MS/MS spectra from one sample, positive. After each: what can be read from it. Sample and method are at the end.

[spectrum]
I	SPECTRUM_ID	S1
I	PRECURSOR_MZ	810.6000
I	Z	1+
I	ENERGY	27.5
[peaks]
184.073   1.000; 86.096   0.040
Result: Likely formula C46H84NO8P ([M+H]+, ion C46H85NO8P+). Confidence 0.98. Observed at 22.4 min.
Peak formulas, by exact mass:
- m/z 86.096 C5H12N+

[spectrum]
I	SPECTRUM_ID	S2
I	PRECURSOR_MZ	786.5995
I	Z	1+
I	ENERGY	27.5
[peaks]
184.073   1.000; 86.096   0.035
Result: Ion formula C44H85NO8P+; adduct and structure open. Confidence 1.00. Observed at 22.5 min.

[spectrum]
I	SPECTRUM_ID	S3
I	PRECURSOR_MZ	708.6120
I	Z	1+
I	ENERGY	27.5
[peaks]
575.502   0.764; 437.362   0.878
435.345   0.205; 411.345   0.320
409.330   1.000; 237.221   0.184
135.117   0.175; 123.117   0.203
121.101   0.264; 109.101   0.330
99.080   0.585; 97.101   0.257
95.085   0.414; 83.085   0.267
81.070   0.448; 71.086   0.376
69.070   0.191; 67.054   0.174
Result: Ion formula C43H82NO6+; adduct and structure open. Class: Glycerolipids. Confidence 1.00. Observed at 22.5 min.
Peak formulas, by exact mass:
- m/z 575.502 C37H67O4+
- m/z 437.362 C27H49O4+
- m/z 435.345 C27H47O4+
- m/z 411.345 C25H47O4+
- m/z 409.330 C25H45O4+
- m/z 237.221 C16H29O+
- m/z 135.117 C10H15+
- m/z 123.117 C9H15+
- m/z 121.101 C9H13+
- m/z 109.101 C8H13+
- m/z 99.080 C6H11O+
- m/z 97.101 C7H13+
- m/z 95.085 C7H11+
- m/z 83.085 C6H11+
- m/z 81.070 C6H9+
- m/z 71.086 C5H11+
- m/z 69.070 C5H9+
- m/z 67.054 C5H7+

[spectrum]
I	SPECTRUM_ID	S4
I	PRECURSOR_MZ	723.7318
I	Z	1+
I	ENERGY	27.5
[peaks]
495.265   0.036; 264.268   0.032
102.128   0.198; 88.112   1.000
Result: C46H95N2O3+ fits the precursor and fragments; [M+H]+ of C46H94N2O3. Structure not assigned. Observed at 22.5 min.
Peak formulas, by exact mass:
- m/z 102.128 C6H16N+
- m/z 88.112 C5H14N+

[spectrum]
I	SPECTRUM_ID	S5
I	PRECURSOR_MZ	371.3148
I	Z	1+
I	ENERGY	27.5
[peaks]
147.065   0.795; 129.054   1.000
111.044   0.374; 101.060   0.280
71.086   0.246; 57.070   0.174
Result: Neutral formula C22H42O4 ([M+H]+); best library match Di(2-ethylhexyl) adipate, SMILES CCCCC(CC)COC(=O)CCCCC(=O)OCC(CC)CCCC. Observed at 22.5 min.
Peak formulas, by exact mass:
- m/z 147.065 C6H11O4+
- m/z 129.054 C6H9O3+
- m/z 111.044 C6H7O2+
- m/z 101.060 C5H9O2+
- m/z 71.086 C5H11+
- m/z 57.070 C4H9+

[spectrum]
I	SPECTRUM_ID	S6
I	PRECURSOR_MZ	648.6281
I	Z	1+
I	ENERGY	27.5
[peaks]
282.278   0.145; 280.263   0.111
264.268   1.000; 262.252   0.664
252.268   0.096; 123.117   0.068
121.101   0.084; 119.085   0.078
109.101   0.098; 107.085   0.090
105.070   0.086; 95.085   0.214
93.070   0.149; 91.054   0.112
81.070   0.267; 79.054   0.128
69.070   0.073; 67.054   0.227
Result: [M+H]+ of Cer 42:2;O2, C42H81NO3. Confidence 0.93. Observed at 22.5 min.
Peak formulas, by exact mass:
- m/z 282.278 C18H36NO+
- m/z 280.263 C18H34NO+
- m/z 264.268 C18H34N+
- m/z 262.252 C18H32N+
- m/z 252.268 C17H34N+
- m/z 123.117 C9H15+
- m/z 121.101 C9H13+
- m/z 119.085 C9H11+
- m/z 109.101 C8H13+
- m/z 107.085 C8H11+
- m/z 105.070 C8H9+
- m/z 95.085 C7H11+
- m/z 93.070 C7H9+
- m/z 91.054 C7H7+
- m/z 81.070 C6H9+
- m/z 79.054 C6H7+
- m/z 69.070 C5H9+
- m/z 67.054 C5H7+

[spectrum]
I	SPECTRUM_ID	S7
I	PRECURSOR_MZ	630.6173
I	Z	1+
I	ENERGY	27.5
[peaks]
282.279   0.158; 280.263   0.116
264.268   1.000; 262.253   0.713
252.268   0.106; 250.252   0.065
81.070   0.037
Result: [M+H-H2O]+ of Cer 42:2;O2, C42H81NO3 (rule-based lipid annotation). Observed at 22.5 min.
Peak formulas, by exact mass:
- m/z 282.279 C18H36NO+
- m/z 280.263 C18H34NO+
- m/z 264.268 C18H34N+
- m/z 262.253 C18H32N+
- m/z 252.268 C17H34N+
- m/z 250.252 C17H32N+

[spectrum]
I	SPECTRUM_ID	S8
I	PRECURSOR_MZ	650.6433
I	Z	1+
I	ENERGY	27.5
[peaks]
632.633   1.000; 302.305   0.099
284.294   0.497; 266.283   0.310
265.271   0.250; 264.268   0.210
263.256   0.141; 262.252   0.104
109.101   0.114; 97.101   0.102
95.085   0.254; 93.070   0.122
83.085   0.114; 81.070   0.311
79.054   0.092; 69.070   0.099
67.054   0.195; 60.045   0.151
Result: Likely formula C42H83NO3 ([M+H]+, ion C42H84NO3+). Confidence 0.94. Observed at 22.5 min.
Peak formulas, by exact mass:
- m/z 632.633 C42H82NO2+ loss of H2O
- m/z 302.305 C18H40NO2+
- m/z 284.294 C18H38NO+
- m/z 266.283 C18H36N+
- m/z 264.268 C18H34N+
- m/z 262.252 C18H32N+
- m/z 109.101 C8H13+
- m/z 97.101 C7H13+
- m/z 95.085 C7H11+
- m/z 93.070 C7H9+
- m/z 83.085 C6H11+
- m/z 81.070 C6H9+
- m/z 79.054 C6H7+
- m/z 69.070 C5H9+
- m/z 67.054 C5H7+
- m/z 60.045 C2H6NO+

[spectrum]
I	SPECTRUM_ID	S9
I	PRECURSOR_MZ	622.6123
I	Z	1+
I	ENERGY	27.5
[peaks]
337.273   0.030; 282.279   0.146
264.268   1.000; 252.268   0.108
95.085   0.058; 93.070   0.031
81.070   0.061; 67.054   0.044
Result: Fragments are those of a ceramide. Mass fits Cer 18:1;O2/22:0, C40H79NO3, as [M+H]+. Double-bond positions are not determined. Observed at 22.5 min.
Peak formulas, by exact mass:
- m/z 282.279 C18H36NO+
- m/z 264.268 C18H34N+
- m/z 252.268 C17H34N+
- m/z 95.085 C7H11+
- m/z 81.070 C6H9+
- m/z 67.054 C5H7+

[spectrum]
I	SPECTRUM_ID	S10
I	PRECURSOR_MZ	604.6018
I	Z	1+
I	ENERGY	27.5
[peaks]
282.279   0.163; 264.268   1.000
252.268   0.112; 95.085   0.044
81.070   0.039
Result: Head-group and chain ions give ceramide: Cer 18:1;O2/22:0, C40H79NO3, [M+H-H2O]+. Observed at 22.6 min.
Peak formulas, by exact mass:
- m/z 282.279 C18H36NO+
- m/z 264.268 C18H34N+
- m/z 252.268 C17H34N+
- m/z 95.085 C7H11+

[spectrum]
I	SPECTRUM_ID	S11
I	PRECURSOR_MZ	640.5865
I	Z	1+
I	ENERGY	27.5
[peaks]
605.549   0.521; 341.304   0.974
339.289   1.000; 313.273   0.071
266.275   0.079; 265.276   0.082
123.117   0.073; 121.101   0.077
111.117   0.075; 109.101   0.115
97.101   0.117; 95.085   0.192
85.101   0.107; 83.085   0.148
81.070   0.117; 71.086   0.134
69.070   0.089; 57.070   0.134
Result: DG 18:0_18:1, C39H74O5, [M+NH4]+; diacylglycerol by its class-specific fragments. Observed at 22.6 min.
Peak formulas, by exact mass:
- m/z 605.549 C39H73O4+ loss of H2O + NH3
- m/z 341.304 C21H41O3+
- m/z 339.289 C21H39O3+
- m/z 313.273 C19H37O3+
- m/z 123.117 C9H15+
- m/z 121.101 C9H13+
- m/z 111.117 C8H15+
- m/z 109.101 C8H13+
- m/z 97.101 C7H13+
- m/z 95.085 C7H11+
- m/z 85.101 C6H13+
- m/z 83.085 C6H11+
- m/z 81.070 C6H9+
- m/z 71.086 C5H11+
- m/z 69.070 C5H9+
- m/z 57.070 C4H9+

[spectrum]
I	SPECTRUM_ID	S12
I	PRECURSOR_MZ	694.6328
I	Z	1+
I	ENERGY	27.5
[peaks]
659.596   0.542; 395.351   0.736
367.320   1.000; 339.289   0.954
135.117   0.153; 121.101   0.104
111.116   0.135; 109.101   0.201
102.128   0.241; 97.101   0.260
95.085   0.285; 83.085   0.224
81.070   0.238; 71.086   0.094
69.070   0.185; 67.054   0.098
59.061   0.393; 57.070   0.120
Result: Ion formula C43H84NO5+; adduct and structure open. Confidence 1.00. Observed at 22.6 min.
Peak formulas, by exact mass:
- m/z 659.596 C43H79O4+ loss of H2O + NH3
- m/z 395.351 C25H47O3+
- m/z 367.320 C23H43O3+
- m/z 339.289 C21H39O3+
- m/z 135.117 C10H15+
- m/z 121.101 C9H13+
- m/z 111.116 C8H15+
- m/z 109.101 C8H13+
- m/z 97.101 C7H13+
- m/z 95.085 C7H11+
- m/z 83.085 C6H11+
- m/z 81.070 C6H9+
- m/z 71.086 C5H11+
- m/z 69.070 C5H9+
- m/z 67.054 C5H7+
- m/z 57.070 C4H9+

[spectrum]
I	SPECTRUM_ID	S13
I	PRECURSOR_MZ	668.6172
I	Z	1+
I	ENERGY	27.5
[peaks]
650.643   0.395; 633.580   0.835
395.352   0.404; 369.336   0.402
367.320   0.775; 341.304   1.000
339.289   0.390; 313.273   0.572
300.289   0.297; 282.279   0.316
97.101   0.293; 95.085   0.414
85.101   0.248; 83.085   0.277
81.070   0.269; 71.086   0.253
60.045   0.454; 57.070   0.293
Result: Ion formula C41H82NO5+; adduct and structure open. Confidence 1.00. Observed at 22.6 min.
Peak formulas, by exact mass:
- m/z 633.580 C41H77O4+ loss of H2O + NH3
- m/z 395.352 C25H47O3+
- m/z 369.336 C23H45O3+
- m/z 367.320 C23H43O3+
- m/z 341.304 C21H41O3+
- m/z 339.289 C21H39O3+
- m/z 313.273 C19H37O3+
- m/z 300.289 C18H38NO2+
- m/z 282.279 C18H36NO+
- m/z 97.101 C7H13+
- m/z 95.085 C7H11+
- m/z 85.101 C6H13+
- m/z 83.085 C6H11+
- m/z 81.070 C6H9+
- m/z 71.086 C5H11+
- m/z 57.070 C4H9+

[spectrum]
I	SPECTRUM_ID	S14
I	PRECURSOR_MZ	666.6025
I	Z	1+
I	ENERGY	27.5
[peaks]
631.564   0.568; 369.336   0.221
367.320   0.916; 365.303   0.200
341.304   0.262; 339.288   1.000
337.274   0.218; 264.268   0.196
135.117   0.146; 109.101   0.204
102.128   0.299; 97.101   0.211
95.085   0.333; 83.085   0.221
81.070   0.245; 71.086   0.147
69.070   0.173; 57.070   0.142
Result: Ion formula C41H80NO5+; adduct and structure open. Confidence 1.00. Observed at 22.6 min.
Peak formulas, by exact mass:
- m/z 631.564 C41H75O4+ loss of H2O + NH3
- m/z 369.336 C23H45O3+
- m/z 367.320 C23H43O3+
- m/z 341.304 C21H41O3+
- m/z 339.288 C21H39O3+
- m/z 337.274 C21H37O3+
- m/z 264.268 C18H34N+
- m/z 135.117 C10H15+
- m/z 109.101 C8H13+
- m/z 97.101 C7H13+
- m/z 95.085 C7H11+
- m/z 83.085 C6H11+
- m/z 81.070 C6H9+
- m/z 71.086 C5H11+
- m/z 69.070 C5H9+
- m/z 57.070 C4H9+

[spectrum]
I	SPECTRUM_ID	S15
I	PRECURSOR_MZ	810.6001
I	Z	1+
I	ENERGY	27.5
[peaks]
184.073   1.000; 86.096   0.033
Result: Fragments are those of a phosphatidylcholine. Mass fits PC 38:4, C46H84NO8P, as [M+H]+. Only the total of carbons and double bonds is known. Observed at 22.6 min.

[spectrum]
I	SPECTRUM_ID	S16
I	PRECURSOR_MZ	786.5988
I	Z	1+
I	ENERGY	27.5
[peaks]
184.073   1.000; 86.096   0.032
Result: Ion formula C44H85NO8P+; adduct and structure open. Confidence 1.00. Observed at 22.7 min.

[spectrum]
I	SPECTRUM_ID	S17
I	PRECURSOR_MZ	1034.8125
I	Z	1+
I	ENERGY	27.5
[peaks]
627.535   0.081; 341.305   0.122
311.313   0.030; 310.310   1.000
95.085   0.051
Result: Unknown. Observed at 22.7 min.

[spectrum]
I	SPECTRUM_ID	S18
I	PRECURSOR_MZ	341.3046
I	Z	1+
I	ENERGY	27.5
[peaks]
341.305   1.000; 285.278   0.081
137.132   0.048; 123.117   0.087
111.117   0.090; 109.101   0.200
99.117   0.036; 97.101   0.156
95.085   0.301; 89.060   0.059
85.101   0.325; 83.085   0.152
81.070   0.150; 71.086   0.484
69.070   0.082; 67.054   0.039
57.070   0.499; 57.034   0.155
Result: Ion formula C21H41O3+; adduct and structure open. Possibly formed in the source. Confidence 1.00. Co-elutes with S13, which gives this ion as a fragment: possibly formed in the source. Observed at 22.7 min.
Peak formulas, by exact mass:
- m/z 341.305 C21H41O3+ precursor
- m/z 285.278 C18H37O2+ loss of C3H4O
- m/z 137.132 C10H17+
- m/z 123.117 C9H15+
- m/z 111.117 C8H15+
- m/z 109.101 C8H13+
- m/z 99.117 C7H15+
- m/z 97.101 C7H13+
- m/z 95.085 C7H11+
- m/z 85.101 C6H13+
- m/z 83.085 C6H11+
- m/z 81.070 C6H9+
- m/z 71.086 C5H11+
- m/z 69.070 C5H9+
- m/z 67.054 C5H7+
- m/z 57.070 C4H9+
- m/z 57.034 C3H5O+

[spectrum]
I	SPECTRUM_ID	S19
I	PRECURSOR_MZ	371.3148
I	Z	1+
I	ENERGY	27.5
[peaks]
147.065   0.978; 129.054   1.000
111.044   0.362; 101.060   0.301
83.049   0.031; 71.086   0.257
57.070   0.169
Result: Level 2: Di(2-ethylhexyl) adipate | C22H42O4 | [M+H]+ | O=C(CCCCC(=O)OCC(CC)CCCC)OCC(CC)CCCC. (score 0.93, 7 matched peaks). Observed at 22.7 min.
Peak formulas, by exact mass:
- m/z 147.065 C6H11O4+
- m/z 129.054 C6H9O3+
- m/z 111.044 C6H7O2+
- m/z 101.060 C5H9O2+
- m/z 71.086 C5H11+
- m/z 57.070 C4H9+

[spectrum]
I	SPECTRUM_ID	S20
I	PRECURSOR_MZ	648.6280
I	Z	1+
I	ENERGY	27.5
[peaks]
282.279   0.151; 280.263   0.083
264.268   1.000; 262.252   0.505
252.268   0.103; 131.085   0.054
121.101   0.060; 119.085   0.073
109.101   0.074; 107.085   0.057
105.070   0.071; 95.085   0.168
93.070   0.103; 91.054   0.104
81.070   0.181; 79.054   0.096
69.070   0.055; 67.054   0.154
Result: [M+H]+ of Cer 42:2;O2, C42H81NO3. Confidence 0.94. Observed at 22.7 min.
Peak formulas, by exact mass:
- m/z 282.279 C18H36NO+
- m/z 280.263 C18H34NO+
- m/z 264.268 C18H34N+
- m/z 262.252 C18H32N+
- m/z 252.268 C17H34N+
- m/z 131.085 C10H11+
- m/z 121.101 C9H13+
- m/z 119.085 C9H11+
- m/z 109.101 C8H13+
- m/z 107.085 C8H11+
- m/z 105.070 C8H9+
- m/z 95.085 C7H11+
- m/z 93.070 C7H9+
- m/z 91.054 C7H7+
- m/z 81.070 C6H9+
- m/z 79.054 C6H7+
- m/z 69.070 C5H9+
- m/z 67.054 C5H7+

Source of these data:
Instrument: Thermo Q Exactive Orbitrap
Study design: Heart lipidomics of wild type and CHCHD10 S55L heterozygous knock-in mice fed a control or high fat diet from in utero until 75 days. The study tests how high fat diet alters the heart lipid profile in mutant versus wild type mice.
Run type: pooled QC
Method: positive mode
Sample: genotype: CHCHD10 S55L Het; material: Heart; sample source: Heart
Project: Effect of high fat diet on heart lipidome in CHCHD10 mutant mice
